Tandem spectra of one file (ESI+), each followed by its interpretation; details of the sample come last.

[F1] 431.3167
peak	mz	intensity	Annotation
1	109.1010	3
2	121.1013	7	C9H13+
3	131.0846	5	C10H11+
4	133.1008	6	C10H13+
5	142.0787	3
6	143.0846	3
7	145.1000	7	C11H13+
8	147.1161	16	C11H15+
9	151.1132	3
10	157.1012	27	C12H13+
11	158.1043	4
12	159.1161	14	C12H15+
13	160.1191	3
14	161.1303	3
15	171.1177	6
16	173.1315	3	C13H17+
17	175.1112	7	C12H15O+
18	185.1318	3
19	197.1319	6	C15H17+
20	211.1487	4	C16H19+
21	225.1626	5	C17H21+
22	253.1953	46	C19H25+
23	254.1983	12
24	271.2065	83	C19H27O+
25	272.2090	10
26	355.2624	10	C24H35O2+ (C3H8O2 lost)
27	356.2679	3
28	395.2926	3
29	413.3056	74	C27H41O3+ (H2O lost)
30	414.3082	20
31	415.3090	5
32	431.3160	100	C27H43O4+ precursor
Which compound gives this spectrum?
Composition C27H43O4+; not identified further. RT 7.2 min.

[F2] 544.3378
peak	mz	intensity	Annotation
1	95.0873	3
2	104.1068	17	C5H14NO+
3	105.1091	5
4	109.1006	3	C8H13+
5	146.9810	19	C2H5NaO4P+
6	180.9608	5
7	184.0754	2	C12H10NO+
8	339.2884	11
9	340.2940	3
10	361.2709	3
11	409.2054	2
12	441.2383	4	C21H39NaO6P+
13	475.2012	2
14	485.2620	31	C23H43NaO7P+ (C3H9N lost)
15	486.2675	8
16	523.3582	3
17	541.3273	6
18	541.8191	4
19	542.3306	2
20	544.3384	100	C26H52NNaO7P+ precursor
What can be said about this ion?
Likely formula C26H52NO7P ([M+Na]+, ion C26H52NNaO7P+). RT 7.2 min.

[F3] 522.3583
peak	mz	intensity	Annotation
1	104.1071	23	C5H14NO+
2	125.0001	12	C2H6O4P+
3	184.0741	93	C5H15NO4P+
4	185.0756	5
5	504.3444	5	C26H51NO6P+ (H2O lost)
6	522.3578	100	C26H53NO7P+ precursor
What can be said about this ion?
lysophosphatidylcholine; LPC 18:1; C26H52NO7P; [M+H]+. The chain is known only by its carbons and double bonds. RT 7.2 min.

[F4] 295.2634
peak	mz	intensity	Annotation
1	91.0550	5	C7H7+
2	95.0861	4	C7H11+
3	97.1007	3	C7H13+
4	105.0683	6
5	107.0852	7	C8H11+
6	109.0999	12
7	113.0581	7
8	121.1011	9	C9H13+
9	123.1179	8
10	133.1015	12	C10H13+
11	135.1164	12	C10H15+
12	137.0954	5	C9H13O+
13	137.1306	6
14	147.1156	17	C11H15+
15	149.1324	5	C11H17+
16	151.1121	4	C10H15O+
17	151.1502	5
18	161.1326	14	C12H17+
19	163.1505	9
20	165.1645	4	C12H21+
21	175.1450	4
22	177.1637	13	C13H21+
23	191.1777	5
24	205.1943	4	C15H25+ (C4H10O2 lost)
25	213.1835	4	C13H25O2+ (C6H10 lost)
26	219.2072	11
27	221.1526	4
28	233.2253	4	C17H29+ (C2H6O2 lost)
29	247.2438	10
30	259.2411	15	C19H31+ (2 H2O lost)
31	260.2403	8
32	265.2531	8	C18H33O+ (CH2O lost)
33	277.2144	6
34	277.2552	11
35	278.2528	9
36	295.2621	100	C19H35O2+ precursor
What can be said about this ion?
Composition C19H35O2+; not identified further. RT 7.5 min.
Structure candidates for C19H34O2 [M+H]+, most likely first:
- C=CC(C)(O)CC1C(C)(O)CCC2C(C)(C)CCCC21C (13%)
- CC(C)(O)CCCC1(C2CCC3C(O)CCCC32C)CC1 (5%)
- other (82%)

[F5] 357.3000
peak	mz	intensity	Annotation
1	95.0853	7	C7H11+
2	107.0841	6
3	109.1016	9	C8H13+
4	121.1008	13	C9H13+
5	123.1178	7
6	129.0915	5	C7H13O2+
7	133.0961	4
8	135.1160	13	C10H15+
9	137.0593	24	C8H9O2+
10	138.0613	5
11	149.1312	9	C11H17+
12	151.1466	6
13	163.1487	7	C12H19+
14	165.1650	7
15	177.1625	10	C13H21+
16	238.0291	4
17	247.2413	43	C18H31+
18	248.2457	15
19	249.1824	3
20	265.2531	100	C18H33O+ (C3H8O3 lost)
21	266.2561	25
22	277.1791	51
23	278.1847	12
24	283.2613	12	C18H35O2+ (C3H6O2 lost)
25	339.2894	48	C21H39O3+ (H2O lost)
26	340.2915	11
27	340.3651	3
28	341.2941	4
29	355.2385	4
30	355.2648	4
What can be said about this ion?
Likely formula C21H40O4 ([M+H]+, ion C21H41O4+). Likely class: Glycerolipids. RT 7.9 min.

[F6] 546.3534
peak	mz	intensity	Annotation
1	104.1067	21	C5H14NO+
2	123.1141	2
3	146.9819	12	C2H5NaO4P+
4	148.1129	2
5	176.9880	2
6	180.9580	3
7	184.0709	3
8	212.1310	2
9	230.1395	2
10	341.3066	13
11	342.3083	4
12	370.3438	2
13	403.2322	2
14	443.2542	2	C21H41NaO6P+
15	487.2793	21	C23H45NaO7P+ (C3H9N lost)
16	488.2830	5
17	495.3930	2
18	513.4073	3
19	529.3672	4
20	530.3653	2
21	531.4156	2
22	543.3386	2
23	543.8477	2
24	546.3534	100	C26H54NNaO7P+ precursor
What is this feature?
C26H54NO7P, [M+Na]+: LPC 18:0 or an isomer (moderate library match). The spectrum gives chain length, not branching or attachment site. RT 8.0 min.

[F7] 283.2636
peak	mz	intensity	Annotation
1	95.0848	8	C7H11+
2	107.0853	14	C8H11+
3	109.1013	14	C8H13+
4	111.0800	7	C7H11O+
5	111.1165	14	C8H15+
6	121.1012	17	C9H13+
7	123.1172	8	C9H15+
8	125.0958	11	C8H13O+
9	135.1167	29	C10H15+
10	139.1116	21	C9H15O+
11	143.1061	11	C8H15O2+
12	149.1316	31	C11H17+
13	150.1329	7
14	151.1478	8	C11H19+
15	153.1276	15	C10H17O+
16	163.1481	41
17	164.1519	7
18	165.1624	6
19	167.1432	30	C11H19O+
20	171.1370	8	C10H19O2+
21	177.1633	27
22	181.1579	28	C12H21O+
23	185.1527	8	C11H21O2+ (C7H14 lost)
24	191.1785	18
25	192.1803	7
26	195.1738	16	C13H23O+ (C5H12O lost)
27	199.1699	8	C12H23O2+ (C6H12 lost)
28	205.1941	9	C15H25+ (C3H10O2 lost)
29	209.1898	14	C14H25O+ (C4H10O lost)
30	213.1844	8	C13H25O2+ (C5H10 lost)
31	223.2059	6	C15H27O+ (C3H8O lost)
32	247.2417	100	C18H31+ (2 H2O lost)
33	248.2445	12
34	265.2528	57	C18H33O+ (H2O lost)
35	266.2559	14
36	283.2634	7	C18H35O2+ precursor
Which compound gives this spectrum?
Composition C18H35O2+; not identified further. RT 8.1 min.

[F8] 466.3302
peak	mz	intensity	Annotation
1	98.9831	2	H4O4P+
2	135.1160	1	C10H15+
3	142.0253	1
4	155.0096	6	C3H8O5P+
5	166.0623	1
6	198.0490	3
7	294.3157	36	C20H40N+
8	295.3189	8
9	296.3214	2
10	312.3262	16	C20H42NO+
11	312.3696	1
12	313.3267	5
13	323.2534	1
14	392.2936	4	C20H43NO4P+ (C3H6O2 lost)
15	423.2869	5	C21H44O6P+ (C2H5N lost)
16	448.3181	12	C23H47NO5P+ (H2O lost)
17	449.3214	5
18	466.3295	100	C23H49NO6P+ precursor
Which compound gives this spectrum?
Likely formula C23H48NO6P ([M+H]+, ion C23H49NO6P+). RT 8.1 min.
Structure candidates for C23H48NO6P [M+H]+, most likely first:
- CCCCCCCCC=CCCCCCCCCNCCOP(=O)(O)OCC(O)CO (in silico) (9%)
- other (91%)

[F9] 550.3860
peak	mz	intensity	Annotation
1	104.1054	14
2	105.1083	5
3	125.0003	6	C2H6O4P+
4	184.0729	69	C5H15NO4P+
5	185.0749	7
6	186.0846	3
7	367.3195	3	C23H43O3+
8	368.3316	5	C26H42N+
9	370.3518	7
10	513.3992	4
11	531.4220	9
12	532.3781	3	C28H55NO6P+ (H2O lost)
13	532.4252	3
14	548.3583	4
15	550.3869	100	C28H57NO7P+ precursor
What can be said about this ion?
Lipid: LPC 20:1 (C28H56NO7P, [M+H]+). The chain is known only by its carbons and double bonds. RT 8.2 min.

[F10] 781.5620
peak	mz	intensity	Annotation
1	119.0846	6	C9H11+
2	147.1145	7
3	167.1090	6
4	175.1305	7
5	184.0761	12
6	215.1783	10	C16H23+
7	237.1629	5	C18H21+
8	245.1525	11	C16H21O2+
9	271.1620	6
10	355.2621	100	C24H35O2+
11	356.2649	44
12	357.2690	10
13	373.2734	12	C24H37O3+
14	491.4062	4	C31H55O4+
15	709.5186	9	C48H69O4+ (H8O4 lost)
16	727.5319	16	C48H71O5+ (3 H2O lost)
17	728.5345	12	C48H72O5+•
18	745.5350	21	C48H73O6+ (2 H2O lost)
19	747.5403	11
20	763.5463	15	C48H75O7+ (H2O lost)
21	764.5642	5
22	781.5603	6	C48H77O8+ precursor
What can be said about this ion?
Composition C48H77O8+; not identified further. RT 8.5 min.

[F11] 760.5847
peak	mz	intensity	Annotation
1	184.0732	100	C5H15NO4P+
2	185.0788	8
3	309.2938	3
4	357.2755	4
5	377.2665	15	C23H37O4+
6	378.2691	5
7	379.2674	3
8	403.2817	12	C25H39O4+
9	404.2869	6
10	405.2935	4
11	758.5021	3
12	758.5625	4
13	760.5833	22	C42H83NO8P+ precursor
Annotation?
Fragments are those of a phosphatidylcholine. Mass fits PC 34:1, C42H82NO8P, as [M+H]+. RT 8.7 min.

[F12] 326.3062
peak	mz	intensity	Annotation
1	93.0698	1	C7H9+
2	95.0861	1	C7H11+
3	97.0627	1
4	98.0583	1
5	107.0862	1	C8H11+
6	109.1007	3	C8H13+
7	110.1023	1
8	111.1170	1	C8H15+
9	121.1005	5	C9H13+
10	135.1176	1	C10H15+
11	139.1175	1
12	149.1330	1	C11H17+
13	150.1312	1
14	151.1483	1	C11H19+
15	153.1270	1	C10H17O+
16	163.1481	1	C12H19+
17	165.1664	1
18	203.1328	1
19	247.2419	1	C18H31+ (C2H9NO2 lost)
20	259.2098	1
21	265.2521	4	C18H33O+ (C2H7NO lost)
22	266.2574	1
23	277.2155	3
24	287.3163	1
25	308.2948	5	C20H38NO+ (H2O lost)
26	309.2421	1
27	309.2786	13	C20H37O2+ (NH3 lost)
28	310.2803	2
29	311.2856	1
30	326.3058	100	C20H40NO2+ precursor
Annotation?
Lipid NAE 18:1 (C20H39NO2, [M+H]+); chains and positions are not fixed. RT 8.8 min.

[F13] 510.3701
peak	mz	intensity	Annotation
1	95.0845	4	C7H11+
2	105.0677	4
3	107.0844	5	C8H11+
4	109.1007	11	C8H13+
5	119.0843	5
6	121.1051	5
7	123.1141	5
8	133.1013	5	C10H13+
9	135.1172	20	C10H15+
10	142.0263	100	C2H9NO4P+
11	143.0301	3
12	147.1172	17	C11H15+
13	148.1205	5
14	149.1329	8	C11H17+
15	159.1146	7
16	161.1323	11	C12H17+
17	162.1390	4
18	163.1499	5
19	165.1640	3	C12H21+
20	175.1465	12
21	176.1495	4
22	179.1775	4
23	184.1676	6
24	190.1659	4
25	201.1607	10
26	203.1818	5
27	215.1846	8
28	217.1941	4	C16H25+
29	229.1934	5	C17H25+
30	243.2126	8
31	257.2209	4
32	273.2548	4
33	369.3520	92	C27H45+
34	370.3549	24
35	371.3612	4
36	510.3753	6	C29H53NO4P+ precursor
Best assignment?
C29H52NO4P, [M+H]+: CC(C)CCCC(C)C1CCC2C3CC=C4CC(OP(=O)(O)OCCN)CCC4(C)C3CCC12C or an isomer (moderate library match). RT 8.9 min.

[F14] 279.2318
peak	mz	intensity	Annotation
1	91.0530	3
2	95.0849	15	C7H11+
3	105.0685	6
4	107.0843	3
5	109.1008	25	C8H13+
6	117.0681	4
7	119.0856	4	C9H11+
8	121.1001	5	C9H13+
9	123.1163	14	C9H15+
10	124.1188	6
11	131.0855	3	C10H11+
12	133.1022	8
13	135.1157	7	C10H15+
14	137.0937	4
15	137.1318	19	C10H17+
16	147.1164	6	C11H15+
17	149.0950	3	C10H13O+
18	149.1304	6
19	151.1483	6	C11H19+
20	161.1332	5	C12H17+
21	163.1468	5
22	165.1259	5
23	177.1274	7	C12H17O+
24	179.1416	9
25	181.1215	5	C11H17O2+ (C7H14 lost)
26	187.1485	9
27	191.1425	6	C13H19O+ (C5H12O lost)
28	195.1370	6	C12H19O2+ (C6H12 lost)
29	205.1576	5	C14H21O+ (C4H10O lost)
30	209.1524	7	C13H21O2+ (C5H10 lost)
31	219.2123	5
32	223.1706	3
33	237.1827	4
34	243.2114	7	C18H27+ (2 H2O lost)
35	261.2193	11	C18H29O+ (H2O lost)
36	279.2316	100	C18H31O2+ precursor
Which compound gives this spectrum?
Composition C18H31O2+; not identified further. RT 8.9 min.

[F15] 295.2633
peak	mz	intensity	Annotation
1	95.0849	16	C7H11+
2	97.1003	8	C7H13+
3	105.0699	11	C8H9+
4	109.1012	17	C8H13+
5	111.1166	19	C8H15+
6	119.0862	12	C9H11+
7	121.1002	11	C9H13+
8	123.1159	10	C9H15+
9	133.1014	22	C10H13+
10	135.1168	23	C10H15+
11	137.1313	8	C10H17+
12	143.1065	8	C8H15O2+
13	147.1161	15	C11H15+
14	149.1319	15	C11H17+
15	151.1099	8
16	151.1457	8
17	153.1282	8	C10H17O+
18	161.1321	13	C12H17+
19	163.1471	20	C12H19+
20	165.1262	10	C11H17O+
21	165.1629	17	C12H21+
22	167.1426	11	C11H19O+
23	171.1382	10	C10H19O2+
24	175.1492	21
25	179.1422	9	C12H19O+
26	179.1791	11	C13H23+
27	189.1624	13
28	193.1569	9
29	199.1683	10	C12H23O2+ (C7H12 lost)
30	207.1735	9	C14H23O+ (C5H12O lost)
31	221.2250	11	C16H29+ (C3H6O2 lost)
32	245.2260	95	C18H29+ (CH6O2 lost)
33	246.2321	15
34	263.2372	100	C18H31O+ (CH4O lost)
35	264.2402	28
36	295.2617	31	C19H35O2+ precursor
Which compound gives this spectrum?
Composition C19H35O2+; not identified further. RT 8.9 min.

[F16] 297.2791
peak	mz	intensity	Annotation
1	93.0686	1
2	95.0849	2	C7H11+
3	105.0684	1
4	107.0860	1	C8H11+
5	109.1008	2	C8H13+
6	111.0790	1
7	111.1173	1	C8H15+
8	121.1014	3	C9H13+
9	125.1338	1
10	133.1009	1	C10H13+
11	134.1082	1
12	135.1155	2
13	137.0961	1	C9H13O+
14	139.1477	1	C10H19+
15	149.1315	2	C11H17+
16	161.1324	1	C12H17+
17	163.1469	2	C12H19+
18	165.1242	1
19	165.1624	1
20	179.1399	1
21	179.1794	1	C13H23+
22	181.1539	1
23	185.1549	1
24	221.2251	1	C16H29+ (C3H8O2 lost)
25	245.2264	4	C18H29+ (CH8O2 lost)
26	246.2308	1
27	247.2395	2
28	256.2628	1
29	261.2579	1	C19H33+ (2 H2O lost)
30	263.2359	4	C18H31O+ (CH6O lost)
31	264.2411	1
32	265.2517	2	C18H33O+ (CH4O lost)
33	279.2671	11	C19H35O+ (H2O lost)
34	280.2696	2
35	295.2640	1
36	297.2793	100	C19H37O2+ precursor
Identity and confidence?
Composition C19H37O2+; not identified further. RT 9.1 min.

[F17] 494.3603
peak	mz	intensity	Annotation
1	98.9845	6	H4O4P+
2	155.0101	8	C3H8O5P+
3	199.0213	6
4	322.3462	38	C22H44N+
5	323.3492	13
6	340.3554	16	C22H46NO+
7	420.3268	4
8	453.3288	5
9	476.3516	10	C25H51NO5P+ (H2O lost)
10	477.3447	5
11	491.3407	3
12	491.4071	16
13	492.4099	9
14	494.3618	100	C25H53NO6P+ precursor
Identity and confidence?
Lipid LPE O-20:1 (C25H52NO6P, [M+H]+); chains and positions are not fixed. RT 9.1 min.

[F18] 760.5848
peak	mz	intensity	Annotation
1	124.9989	5	C2H6O4P+
2	184.0732	100	C5H15NO4P+
3	185.0752	9
4	323.2880	5
5	339.2847	4
6	377.2636	5
7	379.2794	5
8	401.2664	13
9	402.2708	5
10	405.2967	29
11	405.3524	3
12	406.2990	4
13	760.5862	35	C42H83NO8P+ precursor
Annotation?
Lipid: PC 34:1 (C42H82NO8P, [M+H]+). Only the total of carbons and double bonds is known. RT 9.3 min.

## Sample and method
Organism: Homo sapiens
MS platform: maXis
Study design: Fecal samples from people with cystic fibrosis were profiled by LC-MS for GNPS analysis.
Material: feces
Clinical group: cystic fibrosis
Title: CF Fecal study
Keywords: cystic fibrosis, fecal
